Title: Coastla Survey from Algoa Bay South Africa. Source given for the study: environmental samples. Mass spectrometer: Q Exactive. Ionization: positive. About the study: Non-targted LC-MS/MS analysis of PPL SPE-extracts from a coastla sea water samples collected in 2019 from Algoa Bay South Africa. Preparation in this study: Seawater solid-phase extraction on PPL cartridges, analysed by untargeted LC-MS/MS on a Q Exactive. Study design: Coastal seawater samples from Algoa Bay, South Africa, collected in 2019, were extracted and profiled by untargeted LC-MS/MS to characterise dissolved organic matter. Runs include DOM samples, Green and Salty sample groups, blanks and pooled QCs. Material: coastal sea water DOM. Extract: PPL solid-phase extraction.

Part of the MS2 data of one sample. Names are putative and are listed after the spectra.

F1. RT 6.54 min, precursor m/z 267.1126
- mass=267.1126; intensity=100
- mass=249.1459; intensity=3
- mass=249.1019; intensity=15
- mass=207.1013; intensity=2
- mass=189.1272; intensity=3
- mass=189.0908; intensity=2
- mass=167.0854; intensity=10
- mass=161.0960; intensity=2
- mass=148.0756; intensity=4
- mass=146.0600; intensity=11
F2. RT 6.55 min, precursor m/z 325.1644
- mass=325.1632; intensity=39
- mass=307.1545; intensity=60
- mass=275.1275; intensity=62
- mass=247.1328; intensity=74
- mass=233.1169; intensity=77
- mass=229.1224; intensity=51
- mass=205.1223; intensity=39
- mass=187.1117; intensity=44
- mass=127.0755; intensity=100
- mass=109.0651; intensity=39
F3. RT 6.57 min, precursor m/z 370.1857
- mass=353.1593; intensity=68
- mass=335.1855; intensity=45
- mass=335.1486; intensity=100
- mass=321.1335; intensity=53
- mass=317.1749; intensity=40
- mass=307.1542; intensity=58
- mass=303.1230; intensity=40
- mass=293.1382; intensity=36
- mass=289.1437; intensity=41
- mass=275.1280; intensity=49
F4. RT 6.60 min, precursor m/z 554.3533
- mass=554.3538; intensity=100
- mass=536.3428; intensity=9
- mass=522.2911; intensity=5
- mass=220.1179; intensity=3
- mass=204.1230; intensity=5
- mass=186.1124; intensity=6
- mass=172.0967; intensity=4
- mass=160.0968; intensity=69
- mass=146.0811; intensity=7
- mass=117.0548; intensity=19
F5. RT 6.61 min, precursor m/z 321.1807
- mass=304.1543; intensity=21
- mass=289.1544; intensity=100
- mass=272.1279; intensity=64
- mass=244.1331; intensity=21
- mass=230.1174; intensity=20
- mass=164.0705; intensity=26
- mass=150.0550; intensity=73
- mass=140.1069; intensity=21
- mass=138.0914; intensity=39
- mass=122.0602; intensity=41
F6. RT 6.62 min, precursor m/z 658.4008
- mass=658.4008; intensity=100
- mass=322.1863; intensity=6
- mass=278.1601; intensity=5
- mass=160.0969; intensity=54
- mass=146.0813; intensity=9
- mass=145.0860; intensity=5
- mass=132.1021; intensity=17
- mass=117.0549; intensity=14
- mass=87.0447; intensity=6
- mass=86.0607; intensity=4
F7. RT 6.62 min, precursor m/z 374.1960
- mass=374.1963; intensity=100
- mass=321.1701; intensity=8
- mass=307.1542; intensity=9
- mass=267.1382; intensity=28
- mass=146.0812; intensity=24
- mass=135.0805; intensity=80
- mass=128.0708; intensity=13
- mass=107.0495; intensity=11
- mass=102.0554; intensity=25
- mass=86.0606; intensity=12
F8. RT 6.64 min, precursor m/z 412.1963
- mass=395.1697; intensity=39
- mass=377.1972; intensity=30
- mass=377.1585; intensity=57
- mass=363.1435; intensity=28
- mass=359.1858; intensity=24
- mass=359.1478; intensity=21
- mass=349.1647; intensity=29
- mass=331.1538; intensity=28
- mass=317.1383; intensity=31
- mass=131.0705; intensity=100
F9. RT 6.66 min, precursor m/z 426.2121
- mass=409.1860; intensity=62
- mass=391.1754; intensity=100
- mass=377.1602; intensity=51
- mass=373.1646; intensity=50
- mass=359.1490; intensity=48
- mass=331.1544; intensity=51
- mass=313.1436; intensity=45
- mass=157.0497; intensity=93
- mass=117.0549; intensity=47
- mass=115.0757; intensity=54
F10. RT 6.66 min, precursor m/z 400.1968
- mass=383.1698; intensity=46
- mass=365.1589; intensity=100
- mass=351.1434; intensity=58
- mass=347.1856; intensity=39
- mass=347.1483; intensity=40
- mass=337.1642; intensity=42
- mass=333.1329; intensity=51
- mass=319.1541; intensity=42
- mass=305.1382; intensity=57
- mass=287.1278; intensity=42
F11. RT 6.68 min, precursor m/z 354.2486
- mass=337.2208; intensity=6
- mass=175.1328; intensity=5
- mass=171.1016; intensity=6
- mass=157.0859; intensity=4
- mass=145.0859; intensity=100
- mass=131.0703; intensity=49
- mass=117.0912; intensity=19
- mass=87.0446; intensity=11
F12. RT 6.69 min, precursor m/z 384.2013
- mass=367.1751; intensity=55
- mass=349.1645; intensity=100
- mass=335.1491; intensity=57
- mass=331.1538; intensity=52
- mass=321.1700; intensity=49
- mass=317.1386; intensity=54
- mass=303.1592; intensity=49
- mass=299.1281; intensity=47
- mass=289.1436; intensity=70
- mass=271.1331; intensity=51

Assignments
F1 (267.1126): Ion C16H15N2O2+, likely [M+H]+ of C16H14N2O2; structure open.
Fragment ions: 146.0600 C9H8NO+; 148.0756 C9H10NO+; 167.0854 C13H11+; 189.0908 C12H13O2+ loss of C4H2N2; 249.1019 C16H13N2O+ loss of H2O; 267.1126 precursor
F2 (325.1644): Ion C17H25O6+, likely [M+H]+ of C17H24O6; structure open.
Fragment ions: 109.0651 C7H9O+; 127.0755 C7H11O2+; 187.1117 C13H15O+; 205.1223 C13H17O2+; 229.1224 C15H17O2+ loss of C2H8O4; 233.1169 C14H17O3+ loss of C3H8O3; 247.1328 C15H19O3+ loss of C2H6O3; 275.1275 C16H19O4+ loss of CH6O2; 307.1545 C17H23O5+ loss of H2O; 325.1632 precursor
F3 (370.1857): Ion C18H28NO7+, likely [M+NH4]+ of C18H24O7; structure open.
Fragment ions: 275.1280 C16H19O4+ loss of C2H9NO3; 289.1437 C17H21O4+ loss of CH7NO3; 293.1382 C16H21O5+ loss of C2H7NO2; 303.1230 C17H19O5+ loss of CH9NO2; 307.1542 C17H23O5+ loss of CH5NO2; 321.1335 C17H21O6+ loss of CH7NO; 335.1486 C18H23O6+ loss of H2O + NH3; 353.1593 C18H25O7+ loss of NH3
F4 (554.3533): Ion C26H52NO11+, likely [M+H]+ of C26H51NO11; structure open.
Fragment ions: 117.0548 C5H9O3+; 146.0811 C6H12NO3+; 160.0968 C7H14NO3+; 172.0967 C8H14NO3+; 186.1124 C9H16NO3+; 204.1230 C9H18NO4+; 220.1179 C9H18NO5+; 536.3428 C26H50NO10+ loss of H2O; 554.3538 precursor
F5 (321.1807): Ion C17H25N2O4+, likely [M+H]+ of C17H24N2O4; structure open.
Fragment ions: 122.0602 C7H8NO+; 138.0914 C8H12NO+; 140.1069 C8H14NO+; 150.0550 C8H8NO2+; 164.0705 C9H10NO2+; 230.1174 C14H16NO2+ loss of C3H9NO2; 244.1331 C15H18NO2+ loss of C2H7NO2; 272.1279 C16H18NO3+ loss of CH7NO; 289.1544 C16H21N2O3+ loss of CH4O; 304.1543 C17H22NO4+ loss of NH3
F6 (658.4008): Ion formula probably C30H60NO14+.
Fragment ions: 86.0607 C4H8NO+; 87.0447 C4H7O2+; 117.0549 C5H9O3+; 132.1021 C6H14NO2+; 145.0860 C7H13O3+; 146.0813 C6H12NO3+; 160.0969 C7H14NO3+; 278.1601 C12H24NO6+; 322.1863 C14H28NO7+; 658.4008 precursor
F7 (374.1960): Ion C21H28NO5+, likely [M+H]+ of C21H27NO5; structure open.
Fragment ions: 86.0606 C4H8NO+; 102.0554 C4H8NO2+; 107.0495 C7H7O+; 128.0708 C6H10NO2+; 135.0805 C9H11O+; 146.0812 C6H12NO3+; 267.1382 C18H19O2+; 307.1542 C17H23O5+ loss of C4H5N; 321.1701 C18H25O5+ loss of C3H3N; 374.1963 precursor
F8 (412.1963): Ion C20H30NO8+, likely [M+NH4]+ of C20H26O8; structure open.
Fragment ions: 131.0705 C6H11O3+; 317.1383 C18H21O5+ loss of C2H9NO3; 331.1538 C19H23O5+ loss of CH7NO3; 349.1647 C19H25O6+ loss of CH5NO2; 363.1435 C19H23O7+ loss of CH7NO; 395.1697 C20H27O8+ loss of NH3
F9 (426.2121): Ion C21H32NO8+, likely [M+NH4]+ of C21H28O8; structure open.
Fragment ions: 115.0757 C6H11O2+; 117.0549 C5H9O3+; 157.0497 C7H9O4+; 313.1436 C19H21O4+; 331.1544 C19H23O5+ loss of C2H9NO3; 359.1490 C20H23O6+ loss of CH9NO2; 373.1646 C21H25O6+ loss of 2 H2O + NH3; 377.1602 C20H25O7+ loss of CH7NO; 391.1754 C21H27O7+ loss of H2O + NH3; 409.1860 C21H29O8+ loss of NH3
F10 (400.1968): Ion C19H30NO8+, likely [M+NH4]+ of C19H26O8; structure open.
Fragment ions: 287.1278 C17H19O4+; 305.1382 C17H21O5+ loss of C2H9NO3; 319.1541 C18H23O5+ loss of CH7NO3; 333.1329 C18H21O6+ loss of CH9NO2; 337.1642 C18H25O6+ loss of CH5NO2; 347.1483 C19H23O6+ loss of 2 H2O + NH3; 351.1434 C18H23O7+ loss of CH7NO; 365.1589 C19H25O7+ loss of H2O + NH3; 383.1698 C19H27O8+ loss of NH3
F11 (354.2486): Ion C16H36NO7+, likely [M+NH4]+ of C16H32O7; structure open.
Fragment ions: 87.0446 C4H7O2+; 117.0912 C6H13O2+; 131.0703 C6H11O3+; 145.0859 C7H13O3+; 157.0859 C8H13O3+; 171.1016 C9H15O3+; 175.1328 C9H19O3+
F12 (384.2013): Composition C19H30NO7+; not identified further.
Fragment ions: 271.1331 C17H19O3+; 289.1436 C17H21O4+ loss of C2H9NO3; 299.1281 C18H19O4+ loss of CH11NO3; 303.1592 C18H23O4+ loss of CH7NO3; 317.1386 C18H21O5+ loss of CH9NO2; 321.1700 C18H25O5+ loss of CH5NO2; 331.1538 C19H23O5+ loss of 2 H2O + NH3; 335.1491 C18H23O6+ loss of CH7NO; 349.1645 C19H25O6+ loss of H2O + NH3; 367.1751 C19H27O7+ loss of NH3
